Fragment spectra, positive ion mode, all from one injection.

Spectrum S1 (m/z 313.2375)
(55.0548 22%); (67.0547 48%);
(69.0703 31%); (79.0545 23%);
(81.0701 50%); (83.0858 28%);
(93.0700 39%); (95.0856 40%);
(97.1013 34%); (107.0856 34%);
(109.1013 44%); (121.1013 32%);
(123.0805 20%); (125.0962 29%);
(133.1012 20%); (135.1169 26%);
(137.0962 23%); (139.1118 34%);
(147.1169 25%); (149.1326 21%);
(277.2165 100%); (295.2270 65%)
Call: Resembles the [M+H-H2O]+ spectrum of FA 18:2;O3 (m/z 311.2217); the precursor differs by +H2. Ion formula C18H33O4+. Probably two more hydrogens (a reduced form); the site is not known. Treat the relationship as a lead only. Retention time: 549 s.
Annotated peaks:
  55.0548 = C4H7+
  67.0547 = C5H7+
  69.0703 = C5H9+
  79.0545 = C6H7+
  81.0701 = C6H9+
  83.0858 = C6H11+
  93.0700 = C7H9+
  95.0856 = C7H11+
  97.1013 = C7H13+
  107.0856 = C8H11+
  109.1013 = C8H13+
  121.1013 = C9H13+
  123.0805 = C8H11O+
  125.0962 = C8H13O+
  133.1012 = C10H13+
  135.1169 = C10H15+
  137.0962 = C9H13O+
  139.1118 = C9H15O+
  147.1169 = C11H15+
  149.1326 = C11H17+
  277.2165 = C18H29O2+ (2 H2O lost)
  295.2270 = C18H31O3+ (H2O lost)

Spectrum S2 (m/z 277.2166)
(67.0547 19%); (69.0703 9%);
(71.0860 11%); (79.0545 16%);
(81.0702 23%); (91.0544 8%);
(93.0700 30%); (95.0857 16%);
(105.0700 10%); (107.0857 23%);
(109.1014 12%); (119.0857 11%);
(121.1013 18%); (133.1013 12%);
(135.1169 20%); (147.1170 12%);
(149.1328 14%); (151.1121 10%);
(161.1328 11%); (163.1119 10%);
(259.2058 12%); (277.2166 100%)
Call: Composition C18H29O2+; not identified further. (p = 1.00). Retention time: 549 s.
Annotated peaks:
  67.0547 = C5H7+
  69.0703 = C5H9+
  71.0860 = C5H11+
  79.0545 = C6H7+
  81.0702 = C6H9+
  91.0544 = C7H7+
  93.0700 = C7H9+
  95.0857 = C7H11+
  105.0700 = C8H9+
  107.0857 = C8H11+
  109.1014 = C8H13+
  119.0857 = C9H11+
  121.1013 = C9H13+
  133.1013 = C10H13+
  135.1169 = C10H15+
  147.1170 = C11H15+
  149.1328 = C11H17+
  151.1121 = C10H15O+
  161.1328 = C12H17+
  163.1119 = C11H15O+
  259.2058 = C18H27O+ (H2O lost)
  277.2166 = C18H29O2+ precursor

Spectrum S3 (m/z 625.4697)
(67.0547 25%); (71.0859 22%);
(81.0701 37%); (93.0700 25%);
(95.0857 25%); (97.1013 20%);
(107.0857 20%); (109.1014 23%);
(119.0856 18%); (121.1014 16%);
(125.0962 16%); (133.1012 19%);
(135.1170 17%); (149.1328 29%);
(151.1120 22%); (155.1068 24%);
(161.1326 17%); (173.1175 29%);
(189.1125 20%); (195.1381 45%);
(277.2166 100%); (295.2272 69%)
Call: Composition C36H65O8+; not identified further. (p = 0.96). Retention time: 552 s.
Annotated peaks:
  67.0547 = C5H7+
  71.0859 = C5H11+
  81.0701 = C6H9+
  93.0700 = C7H9+
  95.0857 = C7H11+
  97.1013 = C7H13+
  107.0857 = C8H11+
  109.1014 = C8H13+
  119.0856 = C9H11+
  121.1014 = C9H13+
  125.0962 = C8H13O+
  133.1012 = C10H13+
  135.1170 = C10H15+
  149.1328 = C11H17+
  151.1120 = C10H15O+
  155.1068 = C9H15O2+
  161.1326 = C12H17+
  173.1175 = C9H17O3+
  189.1125 = C9H17O4+
  195.1381 = C12H19O2+
  277.2166 = C18H29O2+
  295.2272 = C18H31O3+

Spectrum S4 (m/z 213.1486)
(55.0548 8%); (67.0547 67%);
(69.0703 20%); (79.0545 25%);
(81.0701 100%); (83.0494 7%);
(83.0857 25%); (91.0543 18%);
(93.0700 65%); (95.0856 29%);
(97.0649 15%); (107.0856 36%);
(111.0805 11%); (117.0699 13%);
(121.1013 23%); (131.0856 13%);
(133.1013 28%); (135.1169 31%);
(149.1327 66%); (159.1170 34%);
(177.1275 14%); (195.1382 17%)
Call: Composition C12H21O3+; not identified further. (p = 1.00). Retention time: 554 s.
Annotated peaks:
  55.0548 = C4H7+
  67.0547 = C5H7+
  69.0703 = C5H9+
  79.0545 = C6H7+
  81.0701 = C6H9+
  83.0494 = C5H7O+
  83.0857 = C6H11+
  91.0543 = C7H7+
  93.0700 = C7H9+
  95.0856 = C7H11+
  97.0649 = C6H9O+
  107.0856 = C8H11+
  111.0805 = C7H11O+
  117.0699 = C9H9+ (C3H12O3 lost)
  121.1013 = C9H13+ (C3H8O3 lost)
  131.0856 = C10H11+ (C2H10O3 lost)
  133.1013 = C10H13+ (C2H8O3 lost)
  135.1169 = C10H15+ (C2H6O3 lost)
  149.1327 = C11H17+ (CH2O2 + H2O lost)
  159.1170 = C12H15+ (3 H2O lost)
  177.1275 = C12H17O+ (2 H2O lost)
  195.1382 = C12H19O2+ (H2O lost)

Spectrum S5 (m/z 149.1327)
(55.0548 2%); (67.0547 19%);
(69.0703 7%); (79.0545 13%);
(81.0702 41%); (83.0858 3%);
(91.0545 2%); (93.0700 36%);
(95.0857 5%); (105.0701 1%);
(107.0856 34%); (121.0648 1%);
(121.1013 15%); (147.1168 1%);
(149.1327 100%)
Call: Composition C11H17+; not identified further. (p = 1.00). Retention time: 555 s.
Annotated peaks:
  55.0548 = C4H7+ (C7H10 lost)
  67.0547 = C5H7+ (C6H10 lost)
  69.0703 = C5H9+ (C6H8 lost)
  79.0545 = C6H7+ (C5H10 lost)
  81.0702 = C6H9+ (C5H8 lost)
  83.0858 = C6H11+ (C5H6 lost)
  91.0545 = C7H7+ (C4H10 lost)
  93.0700 = C7H9+ (C4H8 lost)
  95.0857 = C7H11+ (C4H6 lost)
  107.0856 = C8H11+ (C3H6 lost)
  121.1013 = C9H13+ (C2H4 lost)
  149.1327 = C11H17+ precursor

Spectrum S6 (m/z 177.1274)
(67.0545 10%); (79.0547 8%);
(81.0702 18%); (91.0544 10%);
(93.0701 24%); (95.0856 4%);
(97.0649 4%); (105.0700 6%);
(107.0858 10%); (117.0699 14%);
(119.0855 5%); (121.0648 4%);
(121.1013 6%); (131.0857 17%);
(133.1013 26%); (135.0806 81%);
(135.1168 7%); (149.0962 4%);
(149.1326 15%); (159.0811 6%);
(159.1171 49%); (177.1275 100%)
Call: Composition C12H17O+; not identified further. (p = 1.00). Retention time: 556 s.
Annotated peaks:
  67.0545 = C5H7+
  79.0547 = C6H7+ (C6H10O lost)
  81.0702 = C6H9+ (C6H8O lost)
  91.0544 = C7H7+ (C5H10O lost)
  93.0701 = C7H9+ (C5H8O lost)
  95.0856 = C7H11+ (C5H6O lost)
  97.0649 = C6H9O+ (C6H8 lost)
  105.0700 = C8H9+ (C4H8O lost)
  107.0858 = C8H11+ (C4H6O lost)
  117.0699 = C9H9+ (C3H8O lost)
  119.0855 = C9H11+ (C3H6O lost)
  121.0648 = C8H9O+ (C4H8 lost)
  121.1013 = C9H13+ (C3H4O lost)
  131.0857 = C10H11+ (C2H6O lost)
  133.1013 = C10H13+ (C2H4O lost)
  135.0806 = C9H11O+ (C3H6 lost)
  135.1168 = C10H15+ (C2H2O lost)
  149.0962 = C10H13O+ (C2H4 lost)
  149.1326 = C11H17+ (CO lost)
  159.1171 = C12H15+ (H2O lost)
  177.1275 = C12H17O+ precursor

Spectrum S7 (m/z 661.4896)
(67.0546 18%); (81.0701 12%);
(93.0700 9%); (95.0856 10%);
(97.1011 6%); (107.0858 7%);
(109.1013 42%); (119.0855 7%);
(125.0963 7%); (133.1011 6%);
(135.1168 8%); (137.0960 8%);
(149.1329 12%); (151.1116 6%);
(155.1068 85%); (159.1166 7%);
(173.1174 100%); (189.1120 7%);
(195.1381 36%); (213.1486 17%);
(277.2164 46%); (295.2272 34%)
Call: Composition C36H69O10+; not identified further. (p = 0.92). Retention time: 557 s.
Annotated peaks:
  67.0546 = C5H7+
  81.0701 = C6H9+
  93.0700 = C7H9+
  95.0856 = C7H11+
  97.1011 = C7H13+
  107.0858 = C8H11+
  109.1013 = C8H13+
  119.0855 = C9H11+
  125.0963 = C8H13O+
  133.1011 = C10H13+
  135.1168 = C10H15+
  137.0960 = C9H13O+
  149.1329 = C11H17+
  151.1116 = C10H15O+
  155.1068 = C9H15O2+
  159.1166 = C12H15+
  173.1174 = C9H17O3+
  189.1120 = C9H17O4+
  195.1381 = C12H19O2+
  213.1486 = C12H21O3+
  277.2164 = C18H29O2+
  295.2272 = C18H31O3+

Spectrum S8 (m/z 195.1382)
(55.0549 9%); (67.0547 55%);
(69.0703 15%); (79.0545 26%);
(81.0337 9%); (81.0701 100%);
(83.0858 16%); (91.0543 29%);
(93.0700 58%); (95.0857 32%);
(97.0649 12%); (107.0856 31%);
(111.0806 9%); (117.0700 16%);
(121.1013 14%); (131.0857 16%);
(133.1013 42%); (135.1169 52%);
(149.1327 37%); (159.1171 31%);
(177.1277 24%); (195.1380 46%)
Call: Composition C12H19O2+; not identified further. (p = 1.00). Retention time: 558 s.
Annotated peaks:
  55.0549 = C4H7+
  67.0547 = C5H7+
  69.0703 = C5H9+
  79.0545 = C6H7+
  81.0337 = C5H5O+
  81.0701 = C6H9+
  83.0858 = C6H11+
  91.0543 = C7H7+
  93.0700 = C7H9+
  95.0857 = C7H11+
  97.0649 = C6H9O+ (C6H10O lost)
  107.0856 = C8H11+ (C4H8O2 lost)
  111.0806 = C7H11O+ (C5H8O lost)
  117.0700 = C9H9+ (C3H10O2 lost)
  121.1013 = C9H13+ (C3H6O2 lost)
  131.0857 = C10H11+ (C2H8O2 lost)
  133.1013 = C10H13+ (C2H6O2 lost)
  135.1169 = C10H15+ (C2H4O2 lost)
  149.1327 = C11H17+ (CH2O2 lost)
  159.1171 = C12H15+ (2 H2O lost)
  177.1277 = C12H17O+ (H2O lost)
  195.1380 = C12H19O2+ precursor

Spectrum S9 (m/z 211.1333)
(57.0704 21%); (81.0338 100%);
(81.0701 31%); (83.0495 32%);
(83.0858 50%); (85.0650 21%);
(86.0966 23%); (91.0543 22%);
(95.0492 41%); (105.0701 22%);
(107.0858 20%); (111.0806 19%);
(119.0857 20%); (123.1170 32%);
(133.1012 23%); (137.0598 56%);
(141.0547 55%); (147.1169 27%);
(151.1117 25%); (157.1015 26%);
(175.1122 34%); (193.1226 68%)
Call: Precursor ion composition C12H19O3+; no structure assigned. Retention time: 559 s.
Annotated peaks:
  57.0704 = C4H9+
  81.0338 = C5H5O+
  81.0701 = C6H9+
  83.0495 = C5H7O+
  83.0858 = C6H11+
  85.0650 = C5H9O+
  91.0543 = C7H7+
  95.0492 = C6H7O+
  105.0701 = C8H9+
  107.0858 = C8H11+
  111.0806 = C7H11O+
  119.0857 = C9H11+ (C3H8O3 lost)
  123.1170 = C9H15+ (C3H4O3 lost)
  133.1012 = C10H13+ (C2H6O3 lost)
  137.0598 = C8H9O2+ (C4H10O lost)
  141.0547 = C7H9O3+ (C5H10 lost)
  147.1169 = C11H15+ (CH2O2 + H2O lost)
  151.1117 = C10H15O+ (C2H4O2 lost)
  157.1015 = C12H13+ (3 H2O lost)
  175.1122 = C12H15O+ (2 H2O lost)
  193.1226 = C12H17O2+ (H2O lost)

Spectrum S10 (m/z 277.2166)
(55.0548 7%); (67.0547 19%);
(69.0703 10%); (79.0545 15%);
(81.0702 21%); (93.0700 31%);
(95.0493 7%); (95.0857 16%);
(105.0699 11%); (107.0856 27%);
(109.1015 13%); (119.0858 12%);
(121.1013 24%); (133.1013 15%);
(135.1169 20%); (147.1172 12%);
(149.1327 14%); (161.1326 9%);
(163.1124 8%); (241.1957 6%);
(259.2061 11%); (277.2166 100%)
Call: Composition C18H29O2+; not identified further. (p = 1.00). Retention time: 560 s.
Annotated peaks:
  55.0548 = C4H7+
  67.0547 = C5H7+
  69.0703 = C5H9+
  79.0545 = C6H7+
  81.0702 = C6H9+
  93.0700 = C7H9+
  95.0493 = C6H7O+
  95.0857 = C7H11+
  105.0699 = C8H9+
  107.0856 = C8H11+
  109.1015 = C8H13+
  119.0858 = C9H11+
  121.1013 = C9H13+
  133.1013 = C10H13+
  135.1169 = C10H15+
  147.1172 = C11H15+
  149.1327 = C11H17+
  161.1326 = C12H17+
  163.1124 = C11H15O+
  241.1957 = C18H25+ (2 H2O lost)
  259.2061 = C18H27O+ (H2O lost)
  277.2166 = C18H29O2+ precursor

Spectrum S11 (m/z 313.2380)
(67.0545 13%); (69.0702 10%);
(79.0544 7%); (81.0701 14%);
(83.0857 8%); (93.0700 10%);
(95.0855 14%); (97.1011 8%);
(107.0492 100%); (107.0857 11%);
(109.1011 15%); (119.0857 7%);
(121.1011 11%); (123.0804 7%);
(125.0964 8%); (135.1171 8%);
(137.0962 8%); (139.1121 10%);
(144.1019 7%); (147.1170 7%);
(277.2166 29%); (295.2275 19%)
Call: Likely formula C18H32O4 ([M+H]+, ion C18H33O4+). (p = 0.72). Retention time: 561 s.
Annotated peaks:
  67.0545 = C5H7+
  69.0702 = C5H9+
  79.0544 = C6H7+
  81.0701 = C6H9+
  83.0857 = C6H11+
  93.0700 = C7H9+
  95.0855 = C7H11+
  97.1011 = C7H13+
  107.0492 = C7H7O+
  107.0857 = C8H11+
  109.1011 = C8H13+
  119.0857 = C9H11+
  121.1011 = C9H13+
  123.0804 = C8H11O+
  125.0964 = C8H13O+
  135.1171 = C10H15+
  137.0962 = C9H13O+
  139.1121 = C9H15O+
  147.1170 = C11H15+
  277.2166 = C18H29O2+ (2 H2O lost)
  295.2275 = C18H31O3+ (H2O lost)

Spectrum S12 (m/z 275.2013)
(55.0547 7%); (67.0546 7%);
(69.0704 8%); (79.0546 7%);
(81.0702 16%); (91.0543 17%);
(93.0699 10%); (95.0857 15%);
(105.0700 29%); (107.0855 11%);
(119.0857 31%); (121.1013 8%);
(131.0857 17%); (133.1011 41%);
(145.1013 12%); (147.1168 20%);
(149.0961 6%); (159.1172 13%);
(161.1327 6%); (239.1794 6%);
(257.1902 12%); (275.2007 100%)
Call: Composition C18H27O2+; not identified further. Class: Fatty Acyls. (p = 1.00). Retention time: 562 s.
Annotated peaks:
  55.0547 = C4H7+
  67.0546 = C5H7+
  69.0704 = C5H9+
  79.0546 = C6H7+
  81.0702 = C6H9+
  91.0543 = C7H7+
  93.0699 = C7H9+
  95.0857 = C7H11+
  105.0700 = C8H9+
  107.0855 = C8H11+
  119.0857 = C9H11+
  121.1013 = C9H13+
  131.0857 = C10H11+
  133.1011 = C10H13+
  145.1013 = C11H13+
  147.1168 = C11H15+
  149.0961 = C10H13O+
  159.1172 = C12H15+
  161.1327 = C12H17+
  239.1794 = C18H23+ (2 H2O lost)
  257.1902 = C18H25O+ (H2O lost)
  275.2007 = C18H27O2+ precursor

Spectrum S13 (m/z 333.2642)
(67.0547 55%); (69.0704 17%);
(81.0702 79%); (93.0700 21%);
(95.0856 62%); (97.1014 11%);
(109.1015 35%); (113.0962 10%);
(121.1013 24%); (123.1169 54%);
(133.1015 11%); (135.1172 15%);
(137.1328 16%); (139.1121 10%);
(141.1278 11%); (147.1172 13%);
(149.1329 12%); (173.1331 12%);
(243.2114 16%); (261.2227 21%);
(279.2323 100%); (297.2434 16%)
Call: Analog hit: 13,14-dihydro Prostaglandin F1-alpha | CCCCCC(O)CCC1C(O)CC(O)C1CCCCCCC(=O)O | [M+H]+ | delta -26.0157 | -C2H2. Ion C18H37O5+, neutral C18H36O5. Suggests C2H2 fewer. The link is tentative. Retention time: 563 s.
Annotated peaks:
  67.0547 = C5H7+
  69.0704 = C5H9+
  81.0702 = C6H9+
  93.0700 = C7H9+
  95.0856 = C7H11+
  97.1014 = C7H13+
  109.1015 = C8H13+
  121.1013 = C9H13+
  123.1169 = C9H15+
  133.1015 = C10H13+
  135.1172 = C10H15+
  137.1328 = C10H17+
  147.1172 = C11H15+
  149.1329 = C11H17+
  173.1331 = C13H17+
  243.2114 = C18H27+ (H10O5 lost)
  261.2227 = C18H29O+ (H8O4 lost)
  279.2323 = C18H31O2+ (3 H2O lost)
  297.2434 = C18H33O3+ (2 H2O lost)

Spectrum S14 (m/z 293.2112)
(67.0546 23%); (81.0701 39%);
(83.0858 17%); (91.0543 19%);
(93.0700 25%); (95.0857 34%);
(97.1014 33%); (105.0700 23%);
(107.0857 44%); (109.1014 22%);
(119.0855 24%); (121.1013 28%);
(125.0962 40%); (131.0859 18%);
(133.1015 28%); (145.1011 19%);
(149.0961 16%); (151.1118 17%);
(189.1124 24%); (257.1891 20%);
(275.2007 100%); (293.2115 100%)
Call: Composition C18H29O3+; not identified further. Class: Fatty Acyls. May be an in-source fragment. (p = 1.00). Retention time: 565 s.
Annotated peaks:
  67.0546 = C5H7+
  81.0701 = C6H9+
  83.0858 = C6H11+
  91.0543 = C7H7+
  93.0700 = C7H9+
  95.0857 = C7H11+
  97.1014 = C7H13+
  105.0700 = C8H9+
  107.0857 = C8H11+
  109.1014 = C8H13+
  119.0855 = C9H11+
  121.1013 = C9H13+
  125.0962 = C8H13O+
  131.0859 = C10H11+
  133.1015 = C10H13+
  145.1011 = C11H13+
  149.0961 = C10H13O+
  151.1118 = C10H15O+
  275.2007 = C18H27O2+ (H2O lost)
  293.2115 = C18H29O3+ precursor

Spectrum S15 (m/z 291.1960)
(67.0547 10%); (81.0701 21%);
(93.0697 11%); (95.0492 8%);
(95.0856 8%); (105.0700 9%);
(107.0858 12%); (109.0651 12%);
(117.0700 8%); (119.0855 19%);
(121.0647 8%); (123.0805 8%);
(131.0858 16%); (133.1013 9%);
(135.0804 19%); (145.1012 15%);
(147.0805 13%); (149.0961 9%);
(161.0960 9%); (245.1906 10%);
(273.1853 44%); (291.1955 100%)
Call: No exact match. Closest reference: FA 18:2;O3 ([M+H-2H2O]+ 293.2111), shifted by -2.0157 (-H2). Ion formula C18H27O3+. The formula is firmer than the structure. Retention time: 566 s.
Annotated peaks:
  67.0547 = C5H7+
  81.0701 = C6H9+
  93.0697 = C7H9+
  95.0492 = C6H7O+
  95.0856 = C7H11+
  105.0700 = C8H9+
  107.0858 = C8H11+
  109.0651 = C7H9O+
  117.0700 = C9H9+
  119.0855 = C9H11+
  121.0647 = C8H9O+
  123.0805 = C8H11O+
  131.0858 = C10H11+
  133.1013 = C10H13+
  135.0804 = C9H11O+
  145.1012 = C11H13+
  147.0805 = C10H11O+
  149.0961 = C10H13O+
  161.0960 = C11H13O+
  245.1906 = C17H25O+ (CH2O2 lost)
  273.1853 = C18H25O2+ (H2O lost)
  291.1955 = C18H27O3+ precursor

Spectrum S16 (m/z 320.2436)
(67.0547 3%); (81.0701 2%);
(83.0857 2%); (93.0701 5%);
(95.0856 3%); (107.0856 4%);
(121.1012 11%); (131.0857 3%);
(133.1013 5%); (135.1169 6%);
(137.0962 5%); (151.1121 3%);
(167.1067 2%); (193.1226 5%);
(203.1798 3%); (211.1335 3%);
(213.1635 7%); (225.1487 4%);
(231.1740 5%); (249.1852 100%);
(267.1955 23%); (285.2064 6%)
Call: Likely formula C16H30O5 ([M+NH4]+, ion C16H34NO5+). (p = 0.98). Retention time: 566 s.
Annotated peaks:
  93.0701 = C7H9+
  107.0856 = C8H11+
  121.1012 = C9H13+
  133.1013 = C10H13+
  135.1169 = C10H15+
  137.0962 = C9H13O+
  225.1487 = C13H21O3+ (C3H13NO2 lost)
  231.1740 = C16H23O+ (H11NO4 lost)
  249.1852 = C16H25O2+ (H9NO3 lost)
  267.1955 = C16H27O3+ (2 H2O + NH3 lost)
  285.2064 = C16H29O4+ (H2O + NH3 lost)

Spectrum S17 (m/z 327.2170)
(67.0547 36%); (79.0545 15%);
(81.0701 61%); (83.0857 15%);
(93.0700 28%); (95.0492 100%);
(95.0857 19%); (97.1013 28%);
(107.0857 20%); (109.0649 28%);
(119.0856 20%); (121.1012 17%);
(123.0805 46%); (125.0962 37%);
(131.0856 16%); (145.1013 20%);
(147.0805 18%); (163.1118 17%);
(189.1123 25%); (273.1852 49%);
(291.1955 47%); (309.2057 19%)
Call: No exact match. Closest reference: FA 18:3;O2 ([M+H-H2O]+ 293.2111), shifted by +34.0055 (+H2O2). That gives C18H31O5+. Most simply two hydroxyls across a double bond, position undetermined. The link is tentative. Retention time: 567 s.
Annotated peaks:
  67.0547 = C5H7+
  79.0545 = C6H7+
  81.0701 = C6H9+
  83.0857 = C6H11+
  93.0700 = C7H9+
  95.0492 = C6H7O+
  95.0857 = C7H11+
  97.1013 = C7H13+
  107.0857 = C8H11+
  109.0649 = C7H9O+
  119.0856 = C9H11+
  121.1012 = C9H13+
  123.0805 = C8H11O+
  125.0962 = C8H13O+
  131.0856 = C10H11+
  145.1013 = C11H13+
  163.1118 = C11H15O+
  309.2057 = C18H29O4+ (H2O lost)

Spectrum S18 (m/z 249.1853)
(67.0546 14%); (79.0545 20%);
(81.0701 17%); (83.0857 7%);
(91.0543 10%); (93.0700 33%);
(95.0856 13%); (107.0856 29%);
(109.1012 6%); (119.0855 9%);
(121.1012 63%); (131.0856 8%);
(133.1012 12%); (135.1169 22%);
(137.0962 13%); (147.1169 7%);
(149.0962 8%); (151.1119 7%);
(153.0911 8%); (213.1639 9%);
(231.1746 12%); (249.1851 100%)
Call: Composition C16H25O2+; not identified further. (p = 1.00). Retention time: 567 s.
Annotated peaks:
  67.0546 = C5H7+
  79.0545 = C6H7+
  81.0701 = C6H9+
  83.0857 = C6H11+
  91.0543 = C7H7+
  93.0700 = C7H9+
  95.0856 = C7H11+
  107.0856 = C8H11+
  109.1012 = C8H13+
  119.0855 = C9H11+
  121.1012 = C9H13+
  131.0856 = C10H11+
  133.1012 = C10H13+
  135.1169 = C10H15+
  137.0962 = C9H13O+
  147.1169 = C11H15+
  149.0962 = C10H13O+
  151.1119 = C10H15O+ (C6H10O lost)
  153.0911 = C9H13O2+ (C7H12 lost)
  213.1639 = C16H21+ (2 H2O lost)
  231.1746 = C16H23O+ (H2O lost)
  249.1851 = C16H25O2+ precursor

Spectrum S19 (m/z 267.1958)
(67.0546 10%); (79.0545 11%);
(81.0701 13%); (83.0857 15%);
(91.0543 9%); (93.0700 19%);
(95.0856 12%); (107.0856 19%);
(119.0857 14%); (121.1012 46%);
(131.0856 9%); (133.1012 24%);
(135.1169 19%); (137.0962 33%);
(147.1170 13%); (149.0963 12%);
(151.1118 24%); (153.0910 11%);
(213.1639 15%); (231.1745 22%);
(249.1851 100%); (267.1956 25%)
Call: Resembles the [M+H-2H2O]+ spectrum of FA 18:2;O3 (m/z 293.2111); the precursor differs by -C2H2. Ion formula C16H27O3+. The scaffold is a hypothesis. May be an in-source fragment of S16. Retention time: 568 s.
Annotated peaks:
  67.0546 = C5H7+
  79.0545 = C6H7+
  81.0701 = C6H9+
  83.0857 = C6H11+
  91.0543 = C7H7+
  93.0700 = C7H9+
  95.0856 = C7H11+
  107.0856 = C8H11+
  119.0857 = C9H11+
  121.1012 = C9H13+
  131.0856 = C10H11+
  133.1012 = C10H13+
  135.1169 = C10H15+
  137.0962 = C9H13O+
  147.1170 = C11H15+
  149.0963 = C10H13O+
  151.1118 = C10H15O+
  213.1639 = C16H21+ (3 H2O lost)
  231.1745 = C16H23O+ (2 H2O lost)
  249.1851 = C16H25O2+ (H2O lost)
  267.1956 = C16H27O3+ precursor

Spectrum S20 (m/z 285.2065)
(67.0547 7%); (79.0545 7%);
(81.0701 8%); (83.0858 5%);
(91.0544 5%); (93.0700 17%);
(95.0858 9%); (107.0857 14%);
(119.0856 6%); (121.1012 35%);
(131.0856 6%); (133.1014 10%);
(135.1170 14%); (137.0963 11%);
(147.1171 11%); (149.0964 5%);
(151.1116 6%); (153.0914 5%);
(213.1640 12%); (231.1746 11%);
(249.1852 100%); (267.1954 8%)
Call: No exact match. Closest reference: FA 18:2;O3 ([M+H-H2O]+ 311.2217), shifted by -26.0157 (-C2H2). That gives C16H29O4+. Treat the relationship as a lead only. Retention time: 568 s.
Annotated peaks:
  67.0547 = C5H7+
  79.0545 = C6H7+
  81.0701 = C6H9+
  83.0858 = C6H11+
  91.0544 = C7H7+
  93.0700 = C7H9+
  95.0858 = C7H11+
  107.0857 = C8H11+
  119.0856 = C9H11+
  121.1012 = C9H13+
  131.0856 = C10H11+
  133.1014 = C10H13+
  135.1170 = C10H15+
  137.0963 = C9H13O+
  147.1171 = C11H15+
  149.0964 = C10H13O+
  151.1116 = C10H15O+
  213.1640 = C16H21+ (H8O4 lost)
  231.1746 = C16H23O+ (3 H2O lost)
  249.1852 = C16H25O2+ (2 H2O lost)
  267.1954 = C16H27O3+ (H2O lost)

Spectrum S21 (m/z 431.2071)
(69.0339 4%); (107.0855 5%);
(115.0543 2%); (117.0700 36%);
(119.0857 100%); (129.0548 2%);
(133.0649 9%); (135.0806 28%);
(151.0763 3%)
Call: Best ion formula, uncertain: C24H31O7+. (p = 0.63). Retention time: 569 s.
Annotated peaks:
  107.0855 = C8H11+
  117.0700 = C9H9+
  119.0857 = C9H11+
  133.0649 = C9H9O+
  135.0806 = C9H11O+

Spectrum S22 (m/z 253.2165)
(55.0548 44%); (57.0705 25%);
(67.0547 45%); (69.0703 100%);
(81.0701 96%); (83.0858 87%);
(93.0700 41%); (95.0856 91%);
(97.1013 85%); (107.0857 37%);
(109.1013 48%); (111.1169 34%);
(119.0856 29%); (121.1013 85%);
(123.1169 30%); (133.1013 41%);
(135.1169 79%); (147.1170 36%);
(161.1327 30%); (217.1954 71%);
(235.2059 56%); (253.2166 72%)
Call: Composition C16H29O2+; not identified further. Class: Fatty Acyls. (p = 1.00). Retention time: 570 s.
Annotated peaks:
  55.0548 = C4H7+
  57.0705 = C4H9+
  67.0547 = C5H7+
  69.0703 = C5H9+
  81.0701 = C6H9+
  83.0858 = C6H11+
  93.0700 = C7H9+
  95.0856 = C7H11+
  97.1013 = C7H13+
  107.0857 = C8H11+
  109.1013 = C8H13+
  111.1169 = C8H15+
  119.0856 = C9H11+
  121.1013 = C9H13+
  123.1169 = C9H15+
  133.1013 = C10H13+
  135.1169 = C10H15+
  217.1954 = C16H25+ (2 H2O lost)
  235.2059 = C16H27O+ (H2O lost)
  253.2166 = C16H29O2+ precursor

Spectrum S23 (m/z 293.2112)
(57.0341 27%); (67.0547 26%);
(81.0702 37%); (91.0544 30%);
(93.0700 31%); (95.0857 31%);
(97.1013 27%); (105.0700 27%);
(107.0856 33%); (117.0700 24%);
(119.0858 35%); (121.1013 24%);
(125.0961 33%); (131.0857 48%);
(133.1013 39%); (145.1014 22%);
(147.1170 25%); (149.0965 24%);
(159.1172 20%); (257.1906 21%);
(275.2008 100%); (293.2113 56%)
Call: Composition C18H29O3+; not identified further. (p = 1.00). Retention time: 571 s.
Annotated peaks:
  57.0341 = C3H5O+
  67.0547 = C5H7+
  81.0702 = C6H9+
  91.0544 = C7H7+
  93.0700 = C7H9+
  95.0857 = C7H11+
  97.1013 = C7H13+
  105.0700 = C8H9+
  107.0856 = C8H11+
  117.0700 = C9H9+
  119.0858 = C9H11+
  121.1013 = C9H13+
  125.0961 = C8H13O+
  131.0857 = C10H11+
  133.1013 = C10H13+
  145.1014 = C11H13+
  147.1170 = C11H15+
  149.0965 = C10H13O+
  159.1172 = C12H15+
  257.1906 = C18H25O+ (2 H2O lost)
  275.2008 = C18H27O2+ (H2O lost)
  293.2113 = C18H29O3+ precursor
Possible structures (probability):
  FA 18:4+1O, CCC=CCC1C(=O)C=CC1CCCCCCCC(=O)O as [M+H]+ (0.07)
  8-[2-hydroxy-5-(3-oxopent-1-enyl)cyclopentyl]octanoic acid, CCC(=O)C=CC1CCC(O)C1CCCCCCCC(=O)O as [M+H-H2O]+ (0.05)
  not listed (0.88)

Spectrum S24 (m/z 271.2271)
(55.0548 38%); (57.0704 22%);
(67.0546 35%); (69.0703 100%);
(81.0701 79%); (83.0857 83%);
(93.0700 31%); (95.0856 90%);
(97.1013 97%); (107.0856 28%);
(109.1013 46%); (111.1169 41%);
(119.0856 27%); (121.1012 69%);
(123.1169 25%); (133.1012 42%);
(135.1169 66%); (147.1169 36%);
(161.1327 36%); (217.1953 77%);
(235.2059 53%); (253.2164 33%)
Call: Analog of 16-hydroxypalmitic acid (O=C(O)CCCCCCCCCCCCCCCO); mass difference -2.0157, -H2. So [M+H]+ of C16H30O3. Probably two fewer hydrogens (one more ring or double bond); the site is not known. Treat the relationship as a lead only. Retention time: 571 s.
Annotated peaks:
  55.0548 = C4H7+
  57.0704 = C4H9+
  67.0546 = C5H7+
  69.0703 = C5H9+
  81.0701 = C6H9+
  83.0857 = C6H11+
  93.0700 = C7H9+
  95.0856 = C7H11+
  97.1013 = C7H13+
  107.0856 = C8H11+
  109.1013 = C8H13+
  111.1169 = C8H15+
  119.0856 = C9H11+
  121.1012 = C9H13+
  123.1169 = C9H15+
  133.1012 = C10H13+
  135.1169 = C10H15+
  147.1169 = C11H15+
  217.1953 = C16H25+ (3 H2O lost)
  235.2059 = C16H27O+ (2 H2O lost)
  253.2164 = C16H29O2+ (H2O lost)

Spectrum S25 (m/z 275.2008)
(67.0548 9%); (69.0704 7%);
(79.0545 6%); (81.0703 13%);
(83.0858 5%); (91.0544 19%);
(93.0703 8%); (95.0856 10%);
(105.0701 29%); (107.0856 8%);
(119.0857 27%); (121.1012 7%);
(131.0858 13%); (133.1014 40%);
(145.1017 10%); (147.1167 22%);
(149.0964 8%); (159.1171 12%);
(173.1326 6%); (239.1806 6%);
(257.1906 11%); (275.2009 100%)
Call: Composition C18H27O2+; not identified further. Class: Fatty Acyls. (p = 1.00). Retention time: 573 s.
Annotated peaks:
  67.0548 = C5H7+
  69.0704 = C5H9+
  79.0545 = C6H7+
  81.0703 = C6H9+
  83.0858 = C6H11+
  91.0544 = C7H7+
  93.0703 = C7H9+
  95.0856 = C7H11+
  105.0701 = C8H9+
  107.0856 = C8H11+
  119.0857 = C9H11+
  121.1012 = C9H13+
  131.0858 = C10H11+
  133.1014 = C10H13+
  145.1017 = C11H13+
  147.1167 = C11H15+
  149.0964 = C10H13O+
  159.1171 = C12H15+
  173.1326 = C13H17+
  239.1806 = C18H23+ (2 H2O lost)
  257.1906 = C18H25O+ (H2O lost)
  275.2009 = C18H27O2+ precursor

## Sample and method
Source given for the study: 818|Bacteroides thetaiotaomicron
Mass spectrometer: Q Exactive
This injection: method: C18 reverse phase, positive mode, Q Exactive; extract: C18 SPE, methanol-water (1:1); treatment: Pickles extract; medium: PSB; time: 0 h
Dataset: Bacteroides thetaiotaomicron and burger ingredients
